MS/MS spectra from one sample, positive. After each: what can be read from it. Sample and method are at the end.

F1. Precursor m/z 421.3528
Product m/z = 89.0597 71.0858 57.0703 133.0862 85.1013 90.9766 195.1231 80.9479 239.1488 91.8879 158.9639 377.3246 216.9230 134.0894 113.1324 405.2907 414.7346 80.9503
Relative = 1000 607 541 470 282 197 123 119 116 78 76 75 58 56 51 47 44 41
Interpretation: Ion C23H49O6+, likely [M+H]+ of C23H48O6; structure open. Class: Organooxygen compounds. (p = 0.97). RT 6.1 min.
Candidates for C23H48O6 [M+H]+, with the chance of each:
- 2-[2-[2-[2-(2-tridecoxyethoxy)ethoxy]ethoxy]ethoxy]ethanol, CCCCCCCCCCCCCOCCOCCOCCOCCOCCO, p=0.48
- not listed, p=0.52
Assigned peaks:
- 57.0703 C4H9+
- 71.0858 C5H11+
- 85.1013 C6H13+
- 113.1324 C8H17+
- 195.1231 C8H19O5+
- 239.1488 C10H23O6+

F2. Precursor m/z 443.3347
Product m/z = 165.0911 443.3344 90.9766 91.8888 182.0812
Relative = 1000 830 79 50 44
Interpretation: Ion C23H48NaO6+, likely [M+Na]+ of C23H48O6; structure open. Class: Organooxygen compounds. Another ion of the same compound would help confirm this. (p = 0.92). RT 6.1 min.
Assigned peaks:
- 165.0911 C10H13O2+
- 443.3344 C23H48NaO6+ precursor

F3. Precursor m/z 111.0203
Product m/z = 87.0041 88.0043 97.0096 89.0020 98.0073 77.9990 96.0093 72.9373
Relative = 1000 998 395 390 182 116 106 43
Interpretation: No annotation. RT 6.1 min.

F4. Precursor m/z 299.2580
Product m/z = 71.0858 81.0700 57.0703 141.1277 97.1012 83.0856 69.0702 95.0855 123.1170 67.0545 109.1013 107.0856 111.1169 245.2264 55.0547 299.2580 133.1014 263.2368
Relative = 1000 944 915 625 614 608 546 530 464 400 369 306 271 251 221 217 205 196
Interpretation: The ion is C18H35O3+. Class: Fatty Acyls. (p = 1.00). RT 6.1 min.
Assigned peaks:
- 55.0547 C4H7+
- 57.0703 C4H9+
- 67.0545 C5H7+
- 69.0702 C5H9+
- 71.0858 C5H11+
- 81.0700 C6H9+
- 83.0856 C6H11+
- 95.0855 C7H11+
- 97.1012 C7H13+
- 107.0856 C8H11+
- 109.1013 C8H13+
- 111.1169 C8H15+
- 123.1170 C9H15+
- 133.1014 C10H13+
- 141.1277 C9H17O+
- 245.2264 C18H29+
- 263.2368 C18H31O+
- 299.2580 C18H35O3+ precursor

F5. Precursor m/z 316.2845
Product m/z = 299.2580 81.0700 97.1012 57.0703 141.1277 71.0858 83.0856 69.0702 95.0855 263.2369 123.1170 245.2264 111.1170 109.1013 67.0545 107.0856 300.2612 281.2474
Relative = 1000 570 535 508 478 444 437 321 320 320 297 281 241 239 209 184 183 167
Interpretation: The ion is C18H38NO3+. Class: Fatty Acyls. (p = 1.00). RT 6.1 min.
Assigned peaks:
- 57.0703 C4H9+
- 67.0545 C5H7+
- 69.0702 C5H9+
- 71.0858 C5H11+
- 81.0700 C6H9+
- 83.0856 C6H11+
- 95.0855 C7H11+
- 97.1012 C7H13+
- 107.0856 C8H11+
- 109.1013 C8H13+
- 111.1170 C8H15+
- 123.1170 C9H15+
- 141.1277 C9H17O+
- 245.2264 C18H29+
- 263.2369 C18H31O+
- 281.2474 C18H33O2+
- 299.2580 C18H35O3+

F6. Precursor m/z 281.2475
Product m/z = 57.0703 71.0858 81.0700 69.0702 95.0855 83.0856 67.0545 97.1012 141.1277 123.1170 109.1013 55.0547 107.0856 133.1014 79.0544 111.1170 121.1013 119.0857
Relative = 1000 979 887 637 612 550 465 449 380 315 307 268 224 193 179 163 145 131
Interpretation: The ion is C18H33O2+. Class: Fatty Acyls. (p = 1.00). RT 6.1 min.
Assigned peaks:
- 55.0547 C4H7+
- 57.0703 C4H9+
- 67.0545 C5H7+
- 69.0702 C5H9+
- 71.0858 C5H11+
- 79.0544 C6H7+
- 81.0700 C6H9+
- 83.0856 C6H11+
- 95.0855 C7H11+
- 97.1012 C7H13+
- 107.0856 C8H11+
- 109.1013 C8H13+
- 111.1170 C8H15+
- 119.0857 C9H11+
- 121.1013 C9H13+
- 123.1170 C9H15+
- 133.1014 C10H13+
- 141.1277 C9H17O+

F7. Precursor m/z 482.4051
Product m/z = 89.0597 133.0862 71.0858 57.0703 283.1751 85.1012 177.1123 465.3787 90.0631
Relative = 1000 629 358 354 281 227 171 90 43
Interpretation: Ion C25H56NO7+, likely [M+NH4]+ of C25H52O7; structure open. Class: Organooxygen compounds. (p = 1.00). RT 6.1 min.
Candidates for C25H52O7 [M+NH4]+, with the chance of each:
- CCCCCCCCCCCCCOCCOCCOCCOCCOCCOCCO, p=0.30
- CC(C)CCCCCCCCCCOCCOCCOCCOCCOCCOCCO, p=0.11
- not listed, p=0.59
Assigned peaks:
- 57.0703 C4H9+
- 71.0858 C5H11+
- 85.1012 C6H13+
- 283.1751 C12H27O7+
- 465.3787 C25H53O7+

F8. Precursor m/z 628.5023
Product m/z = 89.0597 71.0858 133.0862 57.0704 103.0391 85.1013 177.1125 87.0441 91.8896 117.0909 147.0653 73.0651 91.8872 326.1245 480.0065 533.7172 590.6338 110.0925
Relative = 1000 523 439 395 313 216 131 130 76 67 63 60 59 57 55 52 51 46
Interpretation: Ion C32H70NO10+, likely [M+NH4]+ of C32H66O10; structure open. Class: Organooxygen compounds. (p = 0.93). RT 6.2 min.
Candidates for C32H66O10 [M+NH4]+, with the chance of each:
- CCCCCCCCCCCCCCOCCOCCOCCOCCOCCOCCOCCOCCOCCO, p=0.50
- not listed, p=0.50
Assigned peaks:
- 57.0704 C4H9+
- 71.0858 C5H11+
- 73.0651 C4H9O+
- 85.1013 C6H13+
- 87.0441 C4H7O2+
- 89.0597 C4H9O2+
- 103.0391 C4H7O3+
- 117.0909 C6H13O2+
- 133.0862 C6H13O3+
- 147.0653 C6H11O4+
- 177.1125 C8H17O4+

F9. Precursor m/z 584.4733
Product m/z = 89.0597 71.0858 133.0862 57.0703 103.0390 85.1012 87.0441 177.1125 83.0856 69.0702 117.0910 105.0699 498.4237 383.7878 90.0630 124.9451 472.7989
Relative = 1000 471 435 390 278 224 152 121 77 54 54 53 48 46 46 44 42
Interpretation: Ion C30H66NO9+, likely [M+NH4]+ of C30H62O9; structure open. Class: Organooxygen compounds. (p = 0.96). RT 6.2 min.
Candidates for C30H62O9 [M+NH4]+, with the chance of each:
- CCCCCCCCCCCCCCOCCOCCOCCOCCOCCOCCOCCOCCO, p=0.50
- not listed, p=0.50
Assigned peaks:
- 57.0703 C4H9+
- 69.0702 C5H9+
- 71.0858 C5H11+
- 83.0856 C6H11+
- 85.1012 C6H13+
- 87.0441 C4H7O2+
- 89.0597 C4H9O2+
- 103.0390 C4H7O3+
- 105.0699 C8H9+
- 117.0910 C6H13O2+
- 133.0862 C6H13O3+
- 177.1125 C8H17O4+

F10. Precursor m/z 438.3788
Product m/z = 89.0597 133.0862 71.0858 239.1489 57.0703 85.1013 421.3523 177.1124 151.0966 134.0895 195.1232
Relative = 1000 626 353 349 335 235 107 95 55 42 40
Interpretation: Ion C23H52NO6+, likely [M+NH4]+ of C23H48O6; structure open. Class: Organooxygen compounds. (p = 0.99). RT 6.2 min.
Candidates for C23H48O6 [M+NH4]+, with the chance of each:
- 2-[2-[2-[2-(2-tridecoxyethoxy)ethoxy]ethoxy]ethoxy]ethanol, CCCCCCCCCCCCCOCCOCCOCCOCCOCCO, p=0.30
- not listed, p=0.70
Assigned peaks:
- 57.0703 C4H9+
- 71.0858 C5H11+
- 85.1013 C6H13+
- 151.0966 C6H15O4+
- 195.1232 C8H19O5+
- 239.1489 C10H23O6+
- 421.3523 C23H49O6+

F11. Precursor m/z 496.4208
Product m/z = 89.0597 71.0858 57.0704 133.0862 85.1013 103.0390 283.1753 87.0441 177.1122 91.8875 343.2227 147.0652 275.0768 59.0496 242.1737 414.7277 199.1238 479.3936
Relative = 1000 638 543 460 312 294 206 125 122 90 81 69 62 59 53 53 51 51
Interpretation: Ion C26H58NO7+, likely [M+NH4]+ of C26H54O7; structure open. Class: Organooxygen compounds. (p = 0.96). RT 6.2 min.
Candidates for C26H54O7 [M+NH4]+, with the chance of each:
- 3,6,9,12,15,18-Hexaoxadotriacontan-1-ol, CCCCCCCCCCCCCCOCCOCCOCCOCCOCCOCCO, p=0.48
- not listed, p=0.52
Assigned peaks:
- 57.0704 C4H9+
- 59.0496 C3H7O+
- 71.0858 C5H11+
- 85.1013 C6H13+
- 87.0441 C4H7O2+
- 103.0390 C4H7O3+
- 147.0652 C6H11O4+
- 283.1753 C12H27O7+
- 479.3936 C26H55O7+

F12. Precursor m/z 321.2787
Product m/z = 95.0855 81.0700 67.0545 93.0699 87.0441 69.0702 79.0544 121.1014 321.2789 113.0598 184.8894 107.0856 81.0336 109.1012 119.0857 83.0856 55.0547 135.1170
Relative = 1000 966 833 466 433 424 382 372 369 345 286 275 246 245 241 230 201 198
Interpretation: The ion is C21H37O2+. (p = 1.00). RT 6.2 min.
Assigned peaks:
- 55.0547 C4H7+
- 67.0545 C5H7+
- 69.0702 C5H9+
- 79.0544 C6H7+
- 81.0336 C5H5O+
- 81.0700 C6H9+
- 83.0856 C6H11+
- 87.0441 C4H7O2+
- 93.0699 C7H9+
- 95.0855 C7H11+
- 107.0856 C8H11+
- 109.1012 C8H13+
- 113.0598 C6H9O2+
- 119.0857 C9H11+
- 121.1014 C9H13+
- 135.1170 C10H15+
- 321.2789 C21H37O2+ precursor

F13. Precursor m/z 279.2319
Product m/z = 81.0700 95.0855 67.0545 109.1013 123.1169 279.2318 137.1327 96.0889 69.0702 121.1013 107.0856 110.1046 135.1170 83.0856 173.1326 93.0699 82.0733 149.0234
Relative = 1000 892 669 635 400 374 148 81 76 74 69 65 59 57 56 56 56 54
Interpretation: The ion is C18H31O2+. Class: Fatty Acyls. (p = 1.00). RT 6.3 min.
Assigned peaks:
- 67.0545 C5H7+
- 69.0702 C5H9+
- 81.0700 C6H9+
- 83.0856 C6H11+
- 93.0699 C7H9+
- 95.0855 C7H11+
- 107.0856 C8H11+
- 109.1013 C8H13+
- 121.1013 C9H13+
- 123.1169 C9H15+
- 135.1170 C10H15+
- 137.1327 C10H17+
- 279.2318 C18H31O2+ precursor

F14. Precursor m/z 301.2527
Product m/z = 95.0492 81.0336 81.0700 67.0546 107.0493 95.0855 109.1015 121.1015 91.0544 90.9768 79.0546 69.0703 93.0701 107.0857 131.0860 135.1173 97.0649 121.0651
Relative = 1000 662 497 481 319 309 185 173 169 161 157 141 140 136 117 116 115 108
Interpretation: The ion is C21H33O+. (p = 0.99). RT 6.5 min.
Candidates, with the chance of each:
- 2-[(1E,8Z,11Z)-heptadeca-1,8,11-trienyl]furan, CCCCCC=CCC=CCCCCCC=Cc1ccco1 as [M+H]+, p=0.44
- 1,4-Epoxy-16-hydroxyheneicos-1,3,12,14-tetraene, CCCCCC(O)C=CC=CCCCCCCCc1ccco1 as [M+H-H2O]+, p=0.09
- not listed, p=0.47
Assigned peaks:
- 67.0546 C5H7+
- 69.0703 C5H9+
- 79.0546 C6H7+
- 81.0336 C5H5O+
- 81.0700 C6H9+
- 91.0544 C7H7+
- 93.0701 C7H9+
- 95.0492 C6H7O+
- 95.0855 C7H11+
- 97.0649 C6H9O+
- 107.0493 C7H7O+
- 107.0857 C8H11+
- 109.1015 C8H13+
- 121.0651 C8H9O+
- 121.1015 C9H13+
- 131.0860 C10H11+
- 135.1173 C10H15+

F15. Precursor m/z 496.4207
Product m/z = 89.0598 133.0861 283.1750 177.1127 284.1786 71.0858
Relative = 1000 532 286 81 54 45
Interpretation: Ion C26H58NO7+, likely [M+NH4]+ of C26H54O7; structure open. Class: Organooxygen compounds. (p = 0.90). RT 6.6 min.
Candidates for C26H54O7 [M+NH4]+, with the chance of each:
- 3,6,9,12,15,18-Hexaoxadotriacontan-1-ol, CCCCCCCCCCCCCCOCCOCCOCCOCCOCCOCCO, p=0.30
- CCCCCCCCCCCCC(C)OCCOCCOCCOCCOCCOCCO (in silico), p=0.07
- not listed, p=0.63
Assigned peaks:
- 71.0858 C5H11+
- 283.1750 C12H27O7+

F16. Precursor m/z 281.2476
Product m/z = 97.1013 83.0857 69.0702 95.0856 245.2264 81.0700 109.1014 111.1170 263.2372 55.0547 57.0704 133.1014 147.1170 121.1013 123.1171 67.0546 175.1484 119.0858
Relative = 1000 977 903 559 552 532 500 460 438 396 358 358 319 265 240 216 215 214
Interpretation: The ion is C18H33O2+. Class: Fatty Acyls. (p = 1.00). RT 6.7 min.
Assigned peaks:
- 55.0547 C4H7+
- 57.0704 C4H9+
- 67.0546 C5H7+
- 69.0702 C5H9+
- 81.0700 C6H9+
- 83.0857 C6H11+
- 95.0856 C7H11+
- 97.1013 C7H13+
- 109.1014 C8H13+
- 111.1170 C8H15+
- 119.0858 C9H11+
- 121.1013 C9H13+
- 123.1171 C9H15+
- 133.1014 C10H13+
- 147.1170 C11H15+
- 245.2264 C18H29+
- 263.2372 C18H31O+

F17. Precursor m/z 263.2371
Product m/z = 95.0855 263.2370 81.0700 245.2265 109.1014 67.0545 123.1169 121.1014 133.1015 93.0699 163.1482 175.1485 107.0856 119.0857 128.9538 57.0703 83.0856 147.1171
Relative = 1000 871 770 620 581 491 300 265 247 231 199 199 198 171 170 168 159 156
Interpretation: The ion is C18H31O+. Class: Fatty Acyls. (p = 1.00). RT 6.7 min.
Assigned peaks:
- 57.0703 C4H9+
- 67.0545 C5H7+
- 81.0700 C6H9+
- 83.0856 C6H11+
- 93.0699 C7H9+
- 95.0855 C7H11+
- 107.0856 C8H11+
- 109.1014 C8H13+
- 119.0857 C9H11+
- 121.1014 C9H13+
- 123.1169 C9H15+
- 133.1015 C10H13+
- 147.1171 C11H15+
- 163.1482 C12H19+
- 175.1485 C13H19+
- 245.2265 C18H29+
- 263.2370 C18H31O+ precursor

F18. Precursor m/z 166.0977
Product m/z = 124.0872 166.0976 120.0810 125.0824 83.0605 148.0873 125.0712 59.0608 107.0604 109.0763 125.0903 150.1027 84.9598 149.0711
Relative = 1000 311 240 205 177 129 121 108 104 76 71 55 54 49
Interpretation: Ion C8H12N3O+, likely [M+H]+ of C8H11N3O; structure open. (p = 0.87). RT 6.7 min.
Candidates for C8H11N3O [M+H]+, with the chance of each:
- N-(2,5-dimethylpyrimidin-4-yl)acetamide, CC(=O)Nc1nc(C)ncc1C (in silico), p=0.09
- CC(=O)Nc1cnc(C)nc1C (in silico), p=0.04
- CC(=O)Nc1nc(C)cnc1C (in silico), p=0.04
- not listed, p=0.83
Assigned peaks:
- 59.0608 C2H7N2+
- 83.0605 C4H7N2+
- 107.0604 C6H7N2+
- 109.0763 C6H9N2+
- 124.0872 C6H10N3+
- 125.0712 C6H9N2O+
- 148.0873 C8H10N3+
- 149.0711 C8H9N2O+
- 166.0976 C8H12N3O+ precursor

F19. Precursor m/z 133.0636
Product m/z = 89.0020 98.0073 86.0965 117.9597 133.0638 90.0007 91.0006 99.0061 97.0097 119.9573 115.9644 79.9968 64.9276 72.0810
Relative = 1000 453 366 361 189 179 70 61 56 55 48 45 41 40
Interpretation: Unknown. RT 6.8 min.

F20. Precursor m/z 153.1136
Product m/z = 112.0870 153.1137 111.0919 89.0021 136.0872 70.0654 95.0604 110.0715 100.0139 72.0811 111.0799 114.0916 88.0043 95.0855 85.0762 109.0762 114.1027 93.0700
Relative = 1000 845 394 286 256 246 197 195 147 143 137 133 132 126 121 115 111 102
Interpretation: The ion is C7H13N4+. (p = 1.00). RT 6.8 min.
Assigned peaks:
- 70.0654 C4H8N+
- 72.0811 C4H10N+
- 85.0762 C4H9N2+
- 95.0604 C5H7N2+
- 109.0762 C6H9N2+
- 110.0715 C5H8N3+
- 111.0919 C6H11N2+
- 112.0870 C5H10N3+
- 114.1027 C5H12N3+
- 136.0872 C7H10N3+
- 153.1137 C7H13N4+ precursor

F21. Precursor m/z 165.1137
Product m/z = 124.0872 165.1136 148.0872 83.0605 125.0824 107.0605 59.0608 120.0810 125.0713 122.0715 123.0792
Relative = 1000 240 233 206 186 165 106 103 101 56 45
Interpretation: The ion is C8H13N4+. (p = 1.00). RT 6.9 min.
Assigned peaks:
- 59.0608 C2H7N2+
- 83.0605 C4H7N2+
- 107.0605 C6H7N2+
- 122.0715 C6H8N3+
- 124.0872 C6H10N3+
- 125.0824 C5H9N4+
- 148.0872 C8H10N3+
- 165.1136 C8H13N4+ precursor

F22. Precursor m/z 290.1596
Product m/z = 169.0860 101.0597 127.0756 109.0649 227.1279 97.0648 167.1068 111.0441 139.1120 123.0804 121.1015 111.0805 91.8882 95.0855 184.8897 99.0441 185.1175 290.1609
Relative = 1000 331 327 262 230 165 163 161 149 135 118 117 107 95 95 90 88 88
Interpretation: The ion is C13H24NO6+. (p = 0.99). RT 7.0 min.
Assigned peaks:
- 95.0855 C7H11+
- 97.0648 C6H9O+
- 99.0441 C5H7O2+
- 101.0597 C5H9O2+
- 109.0649 C7H9O+
- 111.0441 C6H7O2+
- 111.0805 C7H11O+
- 121.1015 C9H13+
- 123.0804 C8H11O+
- 127.0756 C7H11O2+
- 139.1120 C9H15O+
- 167.1068 C10H15O2+
- 169.0860 C9H13O3+
- 185.1175 C10H17O3+
- 227.1279 C12H19O4+
- 290.1609 C13H24NO6+ precursor

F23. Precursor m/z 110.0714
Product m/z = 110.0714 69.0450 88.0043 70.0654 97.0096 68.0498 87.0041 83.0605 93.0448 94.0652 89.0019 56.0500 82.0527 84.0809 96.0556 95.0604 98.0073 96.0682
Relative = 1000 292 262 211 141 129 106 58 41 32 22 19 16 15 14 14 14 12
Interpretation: The ion is C5H8N3+. (p = 1.00). RT 7.0 min.
Assigned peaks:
- 56.0500 C3H6N+
- 68.0498 C4H6N+
- 69.0450 C3H5N2+
- 70.0654 C4H8N+
- 83.0605 C4H7N2+
- 93.0448 C5H5N2+
- 96.0556 C4H6N3+
- 110.0714 C5H8N3+ precursor

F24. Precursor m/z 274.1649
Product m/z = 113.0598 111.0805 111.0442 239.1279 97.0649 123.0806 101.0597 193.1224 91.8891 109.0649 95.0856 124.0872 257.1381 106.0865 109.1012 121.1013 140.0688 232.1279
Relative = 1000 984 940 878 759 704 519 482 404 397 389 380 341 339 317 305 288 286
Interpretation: The ion is C13H24NO5+. (p = 0.98). RT 7.1 min.
Assigned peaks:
- 95.0856 C7H11+
- 97.0649 C6H9O+
- 101.0597 C5H9O2+
- 109.0649 C7H9O+
- 109.1012 C8H13+
- 111.0442 C6H7O2+
- 111.0805 C7H11O+
- 113.0598 C6H9O2+
- 121.1013 C9H13+
- 123.0806 C8H11O+
- 193.1224 C12H17O2+
- 239.1279 C13H19O4+
- 257.1381 C13H21O5+

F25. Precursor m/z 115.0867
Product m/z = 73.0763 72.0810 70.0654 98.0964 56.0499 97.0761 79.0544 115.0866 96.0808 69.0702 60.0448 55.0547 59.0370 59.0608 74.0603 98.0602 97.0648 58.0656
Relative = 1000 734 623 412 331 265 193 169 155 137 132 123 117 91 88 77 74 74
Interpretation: Ion C5H11N2O+, likely [M+H]+ of C5H10N2O; structure open. (p = 0.89). RT 7.2 min.
Assigned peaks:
- 55.0547 C4H7+
- 56.0499 C3H6N+
- 58.0656 C3H8N+
- 59.0608 C2H7N2+
- 60.0448 C2H6NO+
- 70.0654 C4H8N+
- 72.0810 C4H10N+
- 73.0763 C3H9N2+
- 74.0603 C3H8NO+
- 97.0761 C5H9N2+
- 98.0602 C5H8NO+
- 115.0866 C5H11N2O+ precursor

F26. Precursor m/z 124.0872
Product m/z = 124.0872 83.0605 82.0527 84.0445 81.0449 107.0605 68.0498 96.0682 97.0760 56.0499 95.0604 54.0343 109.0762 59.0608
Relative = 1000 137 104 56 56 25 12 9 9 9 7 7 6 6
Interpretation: The ion is C6H10N3+. (p = 1.00). RT 7.2 min.
Assigned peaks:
- 54.0343 C3H4N+
- 56.0499 C3H6N+
- 59.0608 C2H7N2+
- 68.0498 C4H6N+
- 81.0449 C4H5N2+
- 83.0605 C4H7N2+
- 95.0604 C5H7N2+
- 97.0760 C5H9N2+
- 107.0605 C6H7N2+
- 124.0872 C6H10N3+ precursor

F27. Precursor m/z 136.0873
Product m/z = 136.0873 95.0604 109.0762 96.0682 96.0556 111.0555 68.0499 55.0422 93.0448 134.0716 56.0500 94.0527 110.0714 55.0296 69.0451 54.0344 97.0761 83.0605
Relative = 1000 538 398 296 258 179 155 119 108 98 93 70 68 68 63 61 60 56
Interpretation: The ion is C7H10N3+. (p = 0.94). RT 7.3 min.
Assigned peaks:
- 54.0344 C3H4N+
- 55.0296 C2H3N2+
- 56.0500 C3H6N+
- 68.0499 C4H6N+
- 69.0451 C3H5N2+
- 83.0605 C4H7N2+
- 93.0448 C5H5N2+
- 94.0527 C5H6N2+•
- 95.0604 C5H7N2+
- 96.0556 C4H6N3+
- 97.0761 C5H9N2+
- 109.0762 C6H9N2+
- 110.0714 C5H8N3+
- 136.0873 C7H10N3+ precursor

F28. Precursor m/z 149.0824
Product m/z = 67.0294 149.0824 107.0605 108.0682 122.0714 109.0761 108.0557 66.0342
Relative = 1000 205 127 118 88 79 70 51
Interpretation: The ion is C7H9N4+. (p = 1.00). RT 7.3 min.
Assigned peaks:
- 66.0342 C4H4N+
- 67.0294 C3H3N2+
- 107.0605 C6H7N2+
- 108.0557 C5H6N3+
- 108.0682 C6H8N2+•
- 109.0761 C6H9N2+
- 122.0714 C6H8N3+
- 149.0824 C7H9N4+ precursor

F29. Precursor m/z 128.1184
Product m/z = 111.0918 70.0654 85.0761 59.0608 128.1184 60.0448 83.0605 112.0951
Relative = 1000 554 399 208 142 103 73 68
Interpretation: The ion is C6H14N3+. (p = 1.00). RT 7.4 min.
Candidates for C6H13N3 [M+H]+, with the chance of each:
- 2-(2-methyl-4,5-dihydroimidazol-1-yl)ethanamine, CC1=NCCN1CCN, p=0.10
- not listed, p=0.90
Assigned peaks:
- 59.0608 C2H7N2+
- 70.0654 C4H8N+
- 83.0605 C4H7N2+
- 85.0761 C4H9N2+
- 111.0918 C6H11N2+
- 128.1184 C6H14N3+ precursor
